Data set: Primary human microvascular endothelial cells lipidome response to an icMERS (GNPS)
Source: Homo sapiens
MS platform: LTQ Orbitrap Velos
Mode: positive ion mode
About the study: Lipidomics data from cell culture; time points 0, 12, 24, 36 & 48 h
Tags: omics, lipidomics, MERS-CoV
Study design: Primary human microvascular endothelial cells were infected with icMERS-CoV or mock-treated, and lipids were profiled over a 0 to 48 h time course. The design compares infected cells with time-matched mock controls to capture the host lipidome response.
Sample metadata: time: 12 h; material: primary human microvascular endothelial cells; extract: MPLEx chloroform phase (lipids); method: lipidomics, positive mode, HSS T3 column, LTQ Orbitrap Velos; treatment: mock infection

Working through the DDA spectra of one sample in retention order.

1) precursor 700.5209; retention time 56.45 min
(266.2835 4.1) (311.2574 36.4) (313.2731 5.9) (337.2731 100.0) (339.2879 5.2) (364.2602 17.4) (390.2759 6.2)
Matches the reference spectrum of PE O-34:3: C39H74NO7P, ion [M+H]+.
Fragment ions: 266.2835 C18H36N+ | 311.2574 C19H35O3+ | 313.2731 C19H37O3+ | 337.2731 C21H37O3+ | 339.2879 C21H39O3+ | 364.2602 C18H39NO4P+

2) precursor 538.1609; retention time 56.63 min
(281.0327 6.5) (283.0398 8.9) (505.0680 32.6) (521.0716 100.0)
No confident match or formula.

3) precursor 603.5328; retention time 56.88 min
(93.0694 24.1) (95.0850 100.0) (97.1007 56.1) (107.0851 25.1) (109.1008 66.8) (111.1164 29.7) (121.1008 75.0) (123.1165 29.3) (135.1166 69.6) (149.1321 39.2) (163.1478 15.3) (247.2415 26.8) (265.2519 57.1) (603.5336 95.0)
C39H71O4+; most likely C39H72O5 as [M+H-H2O]+. No structure assigned.
Fragment ions: 93.0694 C7H9+ | 95.0850 C7H11+ | 97.1007 C7H13+ | 107.0851 C8H11+ | 109.1008 C8H13+ | 111.1164 C8H15+ | 121.1008 C9H13+ | 123.1165 C9H15+ | 135.1166 C10H15+ | 149.1321 C11H17+ | 163.1478 C12H19+ | 247.2415 C18H31+ | 265.2519 C18H33O+ | 603.5336 C39H71O4+ (precursor)

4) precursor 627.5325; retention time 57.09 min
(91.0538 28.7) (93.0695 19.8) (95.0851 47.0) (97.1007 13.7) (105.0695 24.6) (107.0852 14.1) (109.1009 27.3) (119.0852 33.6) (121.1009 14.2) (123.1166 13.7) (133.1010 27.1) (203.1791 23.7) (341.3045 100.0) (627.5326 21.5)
C41H71O4+; most likely C41H72O5 as [M+H-H2O]+. No structure assigned. Likely class: Glycerolipids.
Fragment ions: 91.0538 C7H7+ | 93.0695 C7H9+ | 95.0851 C7H11+ | 97.1007 C7H13+ | 105.0695 C8H9+ | 107.0852 C8H11+ | 109.1009 C8H13+ | 119.0852 C9H11+ | 121.1009 C9H13+ | 123.1166 C9H15+ | 133.1010 C10H13+ | 203.1791 C15H23+ | 341.3045 C21H41O3+ | 627.5326 C41H71O4+ (precursor)

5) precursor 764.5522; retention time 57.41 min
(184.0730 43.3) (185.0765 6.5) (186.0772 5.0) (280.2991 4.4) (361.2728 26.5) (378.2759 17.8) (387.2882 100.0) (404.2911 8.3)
Composition C44H79NO7P+; not identified further. Likely class: Glycerophospholipids.
Fragment ions: 184.0730 C5H15NO4P+ | 280.2991 C19H38N+ | 361.2728 C23H37O3+ | 378.2759 C19H41NO4P+ | 387.2882 C25H39O3+ | 404.2911 C21H43NO4P+

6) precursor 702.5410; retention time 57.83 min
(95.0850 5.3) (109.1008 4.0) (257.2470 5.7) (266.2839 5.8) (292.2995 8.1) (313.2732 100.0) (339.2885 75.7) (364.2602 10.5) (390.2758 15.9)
Composition C39H77NO7P+; not identified further. Likely class: Glycerophospholipids.
Fragment ions: 95.0850 C7H11+ | 109.1008 C8H13+ | 257.2470 C16H33O2+ | 266.2839 C18H36N+ | 292.2995 C20H38N+ | 313.2732 C19H37O3+ | 339.2885 C21H39O3+ | 364.2602 C18H39NO4P+ | 390.2758 C20H41NO4P+

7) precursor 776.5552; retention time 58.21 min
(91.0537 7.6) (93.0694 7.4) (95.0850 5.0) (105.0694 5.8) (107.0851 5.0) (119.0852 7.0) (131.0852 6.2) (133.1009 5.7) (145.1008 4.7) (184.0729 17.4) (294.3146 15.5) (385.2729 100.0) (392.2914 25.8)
Composition C45H79NO7P+; not identified further.
Fragment ions: 91.0537 C7H7+ | 93.0694 C7H9+ | 95.0850 C7H11+ | 105.0694 C8H9+ | 107.0851 C8H11+ | 119.0852 C9H11+ | 131.0852 C10H11+ | 133.1009 C10H13+ | 145.1008 C11H13+ | 184.0729 C5H15NO4P+ | 294.3146 C20H40N+ | 385.2729 C25H37O3+ | 392.2914 C20H43NO4P+

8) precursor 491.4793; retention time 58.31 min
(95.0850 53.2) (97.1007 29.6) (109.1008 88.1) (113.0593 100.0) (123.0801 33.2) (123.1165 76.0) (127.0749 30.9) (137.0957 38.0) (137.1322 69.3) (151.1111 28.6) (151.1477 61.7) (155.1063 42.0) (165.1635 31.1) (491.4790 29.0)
Tentative composition C33H63O2+.
Fragment ions: 95.0850 C7H11+ | 97.1007 C7H13+ | 109.1008 C8H13+ | 113.0593 C6H9O2+ | 123.0801 C8H11O+ | 123.1165 C9H15+ | 127.0749 C7H11O2+ | 137.0957 C9H13O+ | 137.1322 C10H17+ | 151.1111 C10H15O+ | 151.1477 C11H19+ | 155.1063 C9H15O2+ | 165.1635 C12H21+ | 491.4790 C33H63O2+ (precursor)

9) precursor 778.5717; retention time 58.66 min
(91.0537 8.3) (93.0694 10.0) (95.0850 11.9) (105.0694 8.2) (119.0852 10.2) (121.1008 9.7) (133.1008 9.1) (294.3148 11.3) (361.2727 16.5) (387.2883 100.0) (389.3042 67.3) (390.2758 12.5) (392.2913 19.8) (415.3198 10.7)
Composition C45H81NO7P+; not identified further. Likely class: Glycerophospholipids.
Fragment ions: 91.0537 C7H7+ | 93.0694 C7H9+ | 95.0850 C7H11+ | 105.0694 C8H9+ | 119.0852 C9H11+ | 121.1008 C9H13+ | 133.1008 C10H13+ | 294.3148 C20H40N+ | 361.2727 C23H37O3+ | 387.2883 C25H39O3+ | 389.3042 C25H41O3+ | 390.2758 C20H41NO4P+ | 392.2913 C20H43NO4P+ | 415.3198 C27H43O3+

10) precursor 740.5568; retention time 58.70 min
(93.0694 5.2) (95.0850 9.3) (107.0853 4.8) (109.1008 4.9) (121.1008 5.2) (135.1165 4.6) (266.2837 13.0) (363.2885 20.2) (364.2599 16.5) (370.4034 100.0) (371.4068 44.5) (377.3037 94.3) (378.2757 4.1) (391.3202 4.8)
Composition C42H79NO7P+; not identified further. Likely class: Glycerophospholipids.
Fragment ions: 93.0694 C7H9+ | 95.0850 C7H11+ | 107.0853 C8H11+ | 109.1008 C8H13+ | 121.1008 C9H13+ | 135.1165 C10H15+ | 266.2837 C18H36N+ | 363.2885 C23H39O3+ | 364.2599 C18H39NO4P+ | 370.4034 C24H52NO+ | 377.3037 C24H41O3+ | 378.2757 C19H41NO4P+ | 391.3202 C25H43O3+

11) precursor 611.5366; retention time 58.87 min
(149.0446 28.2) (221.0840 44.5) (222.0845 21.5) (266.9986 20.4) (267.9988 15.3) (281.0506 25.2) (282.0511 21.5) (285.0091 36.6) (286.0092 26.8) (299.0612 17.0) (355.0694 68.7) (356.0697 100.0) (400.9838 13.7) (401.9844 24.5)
Not annotated.

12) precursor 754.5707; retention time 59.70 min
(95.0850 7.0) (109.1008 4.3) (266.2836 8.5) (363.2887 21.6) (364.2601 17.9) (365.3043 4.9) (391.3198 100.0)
Composition C43H81NO7P+; not identified further.
Fragment ions: 95.0850 C7H11+ | 109.1008 C8H13+ | 266.2836 C18H36N+ | 363.2887 C23H39O3+ | 364.2601 C18H39NO4P+ | 365.3043 C23H41O3+ | 391.3198 C25H43O3+

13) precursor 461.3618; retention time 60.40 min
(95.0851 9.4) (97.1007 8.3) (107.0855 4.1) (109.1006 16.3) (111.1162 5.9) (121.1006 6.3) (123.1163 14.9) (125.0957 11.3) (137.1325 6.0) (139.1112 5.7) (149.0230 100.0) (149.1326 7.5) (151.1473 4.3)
Composition C29H49O4+; not identified further.
Fragment ions: 95.0851 C7H11+ | 97.1007 C7H13+ | 107.0855 C8H11+ | 109.1006 C8H13+ | 111.1162 C8H15+ | 121.1006 C9H13+ | 123.1163 C9H15+ | 125.0957 C8H13O+ | 137.1325 C10H17+ | 139.1112 C9H15O+ | 149.0230 C8H5O3+ | 149.1326 C11H17+ | 151.1473 C11H19+

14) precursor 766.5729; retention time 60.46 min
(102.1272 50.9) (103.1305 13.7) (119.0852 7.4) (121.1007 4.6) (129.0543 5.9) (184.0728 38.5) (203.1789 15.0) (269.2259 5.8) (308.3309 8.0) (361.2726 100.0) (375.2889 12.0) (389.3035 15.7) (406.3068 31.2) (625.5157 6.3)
Composition C44H81NO7P+; not identified further. Likely class: Glycerophospholipids.
Fragment ions: 102.1272 C6H16N+ | 119.0852 C9H11+ | 121.1007 C9H13+ | 129.0543 C6H9O3+ | 184.0728 C5H15NO4P+ | 203.1789 C15H23+ | 269.2259 C20H29+ | 308.3309 C21H42N+ | 361.2726 C23H37O3+ | 375.2889 C24H39O3+ | 389.3035 C25H41O3+ | 406.3068 C21H45NO4P+

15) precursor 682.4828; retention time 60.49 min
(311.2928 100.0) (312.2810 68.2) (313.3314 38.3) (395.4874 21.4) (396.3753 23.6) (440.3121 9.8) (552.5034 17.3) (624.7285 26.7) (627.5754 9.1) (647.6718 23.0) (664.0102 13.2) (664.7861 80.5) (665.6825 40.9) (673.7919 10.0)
No annotation.

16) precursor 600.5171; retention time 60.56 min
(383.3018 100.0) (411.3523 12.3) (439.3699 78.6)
Composition C35H70NO6+; not identified further. Likely class: Glycerolipids.

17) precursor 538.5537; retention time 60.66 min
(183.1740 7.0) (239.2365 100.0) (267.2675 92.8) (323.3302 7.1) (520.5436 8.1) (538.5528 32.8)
Composition C35H72NO2+; not identified further.
Fragment ions: 183.1740 C12H23O+ | 239.2365 C16H31O+ | 267.2675 C18H35O+ | 323.3302 C22H43O+ | 520.5436 C35H70NO+ (H2O lost) | 538.5528 C35H72NO2+ (precursor)

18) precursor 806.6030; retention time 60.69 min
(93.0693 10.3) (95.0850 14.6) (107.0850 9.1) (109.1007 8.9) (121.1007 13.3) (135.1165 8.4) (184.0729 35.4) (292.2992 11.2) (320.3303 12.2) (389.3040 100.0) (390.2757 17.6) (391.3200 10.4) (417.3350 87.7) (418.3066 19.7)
Composition C47H85NO7P+; not identified further. Likely class: Glycerophospholipids.
Fragment ions: 93.0693 C7H9+ | 95.0850 C7H11+ | 107.0850 C8H11+ | 109.1007 C8H13+ | 121.1007 C9H13+ | 135.1165 C10H15+ | 184.0729 C5H15NO4P+ | 292.2992 C20H38N+ | 320.3303 C22H42N+ | 389.3040 C25H41O3+ | 390.2757 C20H41NO4P+ | 391.3200 C25H43O3+ | 417.3350 C27H45O3+ | 418.3066 C22H45NO4P+

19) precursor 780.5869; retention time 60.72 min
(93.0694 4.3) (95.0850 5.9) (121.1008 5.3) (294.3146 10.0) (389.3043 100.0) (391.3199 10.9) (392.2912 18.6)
Composition C45H83NO7P+; not identified further.
Fragment ions: 93.0694 C7H9+ | 95.0850 C7H11+ | 121.1008 C9H13+ | 294.3146 C20H40N+ | 389.3043 C25H41O3+ | 391.3199 C25H43O3+ | 392.2912 C20H43NO4P+

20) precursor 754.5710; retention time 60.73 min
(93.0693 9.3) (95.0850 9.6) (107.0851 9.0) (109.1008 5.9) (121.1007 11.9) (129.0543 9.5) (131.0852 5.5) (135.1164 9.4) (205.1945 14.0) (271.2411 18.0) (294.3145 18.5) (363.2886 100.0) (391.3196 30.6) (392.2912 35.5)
Composition C43H81NO7P+; not identified further.
Fragment ions: 93.0693 C7H9+ | 95.0850 C7H11+ | 107.0851 C8H11+ | 109.1008 C8H13+ | 121.1007 C9H13+ | 129.0543 C6H9O3+ | 131.0852 C10H11+ | 135.1164 C10H15+ | 205.1945 C15H25+ | 271.2411 C20H31+ | 294.3145 C20H40N+ | 363.2886 C23H39O3+ | 391.3196 C25H43O3+ | 392.2912 C20H43NO4P+

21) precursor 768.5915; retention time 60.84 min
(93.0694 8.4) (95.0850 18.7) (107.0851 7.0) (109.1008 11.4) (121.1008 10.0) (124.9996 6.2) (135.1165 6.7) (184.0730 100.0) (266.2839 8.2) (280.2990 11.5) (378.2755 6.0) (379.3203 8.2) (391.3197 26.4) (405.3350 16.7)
[M+H]+ of PC O-36:4, C44H82NO7P (rule-based lipid annotation). Sum composition; the individual chains are not resolved.
Fragment ions: 93.0694 C7H9+ | 95.0850 C7H11+ | 107.0851 C8H11+ | 109.1008 C8H13+ | 121.1008 C9H13+ | 124.9996 C2H6O4P+ | 135.1165 C10H15+ | 184.0730 C5H15NO4P+ | 266.2839 C18H36N+ | 280.2990 C19H38N+ | 378.2755 C19H41NO4P+ | 379.3203 C24H43O3+ | 391.3197 C25H43O3+ | 405.3350 C26H45O3+

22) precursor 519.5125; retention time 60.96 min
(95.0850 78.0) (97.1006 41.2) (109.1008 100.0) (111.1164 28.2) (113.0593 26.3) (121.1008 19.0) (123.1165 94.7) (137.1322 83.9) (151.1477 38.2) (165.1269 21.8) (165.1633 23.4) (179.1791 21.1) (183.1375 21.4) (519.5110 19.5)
Tentative composition C35H67O2+.
Fragment ions: 95.0850 C7H11+ | 97.1006 C7H13+ | 109.1008 C8H13+ | 111.1164 C8H15+ | 113.0593 C6H9O2+ | 121.1008 C9H13+ | 123.1165 C9H15+ | 137.1322 C10H17+ | 151.1477 C11H19+ | 165.1269 C11H17O+ | 165.1633 C12H21+ | 179.1791 C13H23+ | 183.1375 C11H19O2+ | 519.5110 C35H67O2+ (precursor)

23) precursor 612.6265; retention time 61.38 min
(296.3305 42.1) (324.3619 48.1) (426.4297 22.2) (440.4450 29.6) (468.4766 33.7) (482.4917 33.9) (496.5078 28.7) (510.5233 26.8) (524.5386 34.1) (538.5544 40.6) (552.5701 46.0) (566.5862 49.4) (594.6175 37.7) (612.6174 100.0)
Unassigned.

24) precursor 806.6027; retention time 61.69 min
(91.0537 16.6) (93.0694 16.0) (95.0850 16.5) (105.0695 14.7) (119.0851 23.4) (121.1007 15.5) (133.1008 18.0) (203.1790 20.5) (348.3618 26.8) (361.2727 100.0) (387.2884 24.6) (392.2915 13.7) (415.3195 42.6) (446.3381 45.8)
Composition C47H85NO7P+; not identified further.
Fragment ions: 91.0537 C7H7+ | 93.0694 C7H9+ | 95.0850 C7H11+ | 105.0695 C8H9+ | 119.0851 C9H11+ | 121.1007 C9H13+ | 133.1008 C10H13+ | 203.1790 C15H23+ | 348.3618 C24H46N+ | 361.2727 C23H37O3+ | 387.2884 C25H39O3+ | 392.2915 C20H43NO4P+ | 415.3195 C27H43O3+ | 446.3381 C24H49NO4P+

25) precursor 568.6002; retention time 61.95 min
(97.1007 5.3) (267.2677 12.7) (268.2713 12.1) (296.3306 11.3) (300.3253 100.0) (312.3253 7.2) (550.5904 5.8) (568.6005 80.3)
Formula only (level 4): C37H77NO2, [M+H]+.
Fragment ions: 97.1007 C7H13+ | 267.2677 C18H35O+ | 296.3306 C20H42N+ | 300.3253 C19H42NO+ | 312.3253 C20H42NO+ | 550.5904 C37H76NO+ (H2O lost) | 568.6005 C37H78NO2+ (precursor)

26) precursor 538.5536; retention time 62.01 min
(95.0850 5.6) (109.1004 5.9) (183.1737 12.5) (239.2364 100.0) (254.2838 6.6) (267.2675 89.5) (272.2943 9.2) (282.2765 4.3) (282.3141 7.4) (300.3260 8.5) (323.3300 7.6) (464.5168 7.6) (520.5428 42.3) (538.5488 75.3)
C35H72NO2+; most likely C35H71NO2 as [M+H]+. No structure assigned.
Fragment ions: 95.0850 C7H11+ | 109.1004 C8H13+ | 183.1737 C12H23O+ | 239.2364 C16H31O+ | 254.2838 C17H36N+ | 267.2675 C18H35O+ | 272.2943 C17H38NO+ | 282.3141 C19H40N+ | 300.3260 C19H42NO+ | 323.3300 C22H43O+ | 464.5168 C32H66N+ (C3H6O2 lost) | 520.5428 C35H70NO+ (H2O lost) | 538.5488 C35H72NO2+ (precursor)

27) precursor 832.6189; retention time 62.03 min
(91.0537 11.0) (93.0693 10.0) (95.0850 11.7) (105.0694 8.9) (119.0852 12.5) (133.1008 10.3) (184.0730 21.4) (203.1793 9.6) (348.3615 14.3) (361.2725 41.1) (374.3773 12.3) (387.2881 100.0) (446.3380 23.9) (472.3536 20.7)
Composition C49H87NO7P+; not identified further.
Fragment ions: 91.0537 C7H7+ | 93.0693 C7H9+ | 95.0850 C7H11+ | 105.0694 C8H9+ | 119.0852 C9H11+ | 133.1008 C10H13+ | 184.0730 C5H15NO4P+ | 203.1793 C15H23+ | 348.3615 C24H46N+ | 361.2725 C23H37O3+ | 374.3773 C26H48N+ | 387.2881 C25H39O3+ | 446.3380 C24H49NO4P+ | 472.3536 C26H51NO4P+

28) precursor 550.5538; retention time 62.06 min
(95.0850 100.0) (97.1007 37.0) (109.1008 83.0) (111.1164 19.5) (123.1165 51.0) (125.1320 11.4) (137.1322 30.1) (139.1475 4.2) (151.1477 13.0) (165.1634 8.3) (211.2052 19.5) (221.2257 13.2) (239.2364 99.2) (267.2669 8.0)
Tentative composition C36H72NO2+. This ion alone may not settle the call.
Fragment ions: 95.0850 C7H11+ | 97.1007 C7H13+ | 109.1008 C8H13+ | 111.1164 C8H15+ | 123.1165 C9H15+ | 125.1320 C9H17+ | 137.1322 C10H17+ | 139.1475 C10H19+ | 151.1477 C11H19+ | 165.1634 C12H21+ | 211.2052 C14H27O+ | 221.2257 C16H29+ | 239.2364 C16H31O+ | 267.2669 C18H35O+

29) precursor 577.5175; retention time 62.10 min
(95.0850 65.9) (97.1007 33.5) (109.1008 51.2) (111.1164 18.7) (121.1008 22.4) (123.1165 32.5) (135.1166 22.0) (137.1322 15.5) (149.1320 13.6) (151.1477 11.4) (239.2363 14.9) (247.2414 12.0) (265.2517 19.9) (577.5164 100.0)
Composition C37H69O4+; not identified further.
Fragment ions: 95.0850 C7H11+ | 97.1007 C7H13+ | 109.1008 C8H13+ | 111.1164 C8H15+ | 121.1008 C9H13+ | 123.1165 C9H15+ | 135.1166 C10H15+ | 137.1322 C10H17+ | 149.1320 C11H17+ | 151.1477 C11H19+ | 239.2363 C16H31O+ | 247.2414 C18H31+ | 265.2517 C18H33O+ | 577.5164 C37H69O4+ (precursor)

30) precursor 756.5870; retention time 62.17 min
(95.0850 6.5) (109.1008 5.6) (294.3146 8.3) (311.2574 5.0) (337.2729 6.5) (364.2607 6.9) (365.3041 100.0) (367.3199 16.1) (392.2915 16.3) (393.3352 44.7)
Composition C43H83NO7P+; not identified further.
Fragment ions: 95.0850 C7H11+ | 109.1008 C8H13+ | 294.3146 C20H40N+ | 311.2574 C19H35O3+ | 337.2729 C21H37O3+ | 365.3041 C23H41O3+ | 367.3199 C23H43O3+ | 392.2915 C20H43NO4P+ | 393.3352 C25H45O3+

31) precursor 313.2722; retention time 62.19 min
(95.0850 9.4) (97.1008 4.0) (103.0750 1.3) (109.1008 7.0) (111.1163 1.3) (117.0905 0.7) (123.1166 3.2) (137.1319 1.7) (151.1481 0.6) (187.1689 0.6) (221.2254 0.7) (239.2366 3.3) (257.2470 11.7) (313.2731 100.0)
Composition C19H37O3+; not identified further. Likely class: Glycerolipids.
Fragment ions: 95.0850 C7H11+ | 97.1008 C7H13+ | 103.0750 C5H11O2+ | 109.1008 C8H13+ | 111.1163 C8H15+ | 117.0905 C6H13O2+ (C13H24O lost) | 123.1166 C9H15+ (C10H22O3 lost) | 137.1319 C10H17+ (C9H20O3 lost) | 151.1481 C11H19+ (C8H18O3 lost) | 187.1689 C11H23O2+ (C8H14O lost) | 221.2254 C16H29+ (C3H8O3 lost) | 239.2366 C16H31O+ (C3H6O2 lost) | 257.2470 C16H33O2+ (C3H4O lost) | 313.2731 C19H37O3+ (precursor)

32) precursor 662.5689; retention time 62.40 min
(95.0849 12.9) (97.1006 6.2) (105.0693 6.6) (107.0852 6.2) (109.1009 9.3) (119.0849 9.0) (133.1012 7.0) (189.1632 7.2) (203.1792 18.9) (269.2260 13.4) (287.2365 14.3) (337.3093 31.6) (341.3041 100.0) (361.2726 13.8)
C41H72O5, [M+NH4]+: DG 18:0_20:4 or an isomer (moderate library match). Chain lengths come from the fragments; sn-positions and double-bond positions are open.
Fragment ions: 95.0849 C7H11+ | 97.1006 C7H13+ | 105.0693 C8H9+ | 107.0852 C8H11+ | 109.1009 C8H13+ | 119.0849 C9H11+ | 133.1012 C10H13+ | 189.1632 C14H21+ | 203.1792 C15H23+ | 269.2260 C20H29+ | 287.2365 C20H31O+ | 341.3041 C21H41O3+ | 361.2726 C23H37O3+

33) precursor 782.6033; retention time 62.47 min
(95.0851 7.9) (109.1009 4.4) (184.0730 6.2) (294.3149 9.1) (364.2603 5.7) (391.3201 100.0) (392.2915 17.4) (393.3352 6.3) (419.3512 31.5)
Composition C45H85NO7P+; not identified further.
Fragment ions: 95.0851 C7H11+ | 109.1009 C8H13+ | 184.0730 C5H15NO4P+ | 294.3149 C20H40N+ | 364.2603 C18H39NO4P+ | 391.3201 C25H43O3+ | 393.3352 C25H45O3+ | 419.3512 C27H47O3+
